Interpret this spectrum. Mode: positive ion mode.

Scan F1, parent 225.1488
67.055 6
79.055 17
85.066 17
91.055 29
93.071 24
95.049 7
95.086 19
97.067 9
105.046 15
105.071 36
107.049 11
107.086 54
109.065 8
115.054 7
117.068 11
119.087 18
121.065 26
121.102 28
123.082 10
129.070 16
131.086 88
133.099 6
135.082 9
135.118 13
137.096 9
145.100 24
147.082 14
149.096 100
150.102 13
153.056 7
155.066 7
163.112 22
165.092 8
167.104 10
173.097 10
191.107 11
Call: The ion is C13H21O3+. Confidence 1.00. Observed at 191 s.
Peak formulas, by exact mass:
  191.107 = C12H15O2+
  173.097 = C12H13O+
  165.092 = C10H13O2+
  163.112 = C11H15O+
  153.056 = C8H9O3+
  149.096 = C10H13O+
  147.082 = C10H11O+
  137.096 = C9H13O+
  135.118 = C10H15+
  131.086 = C10H11+
  129.070 = C10H9+
  123.082 = C8H11O+
  121.102 = C9H13+
  121.065 = C8H9O+
  119.087 = C9H11+
  115.054 = C9H7+
  109.065 = C7H9O+
  107.086 = C8H11+
  107.049 = C7H7O+
  105.071 = C8H9+
  95.086 = C7H11+
  95.049 = C6H7O+
  91.055 = C7H7+
  85.066 = C5H9O+
  67.055 = C5H7+

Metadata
Source given for the study: food metagenome
Mass spectrometer: maXis
Food category: food_source_plant
Setting: solid material, frozen
Extract: ethanol-water (19:1)
Method: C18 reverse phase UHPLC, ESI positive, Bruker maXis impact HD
Material: Tea_herbal
Dataset: GFOP - Food - Beverage - Data set 1
Tags: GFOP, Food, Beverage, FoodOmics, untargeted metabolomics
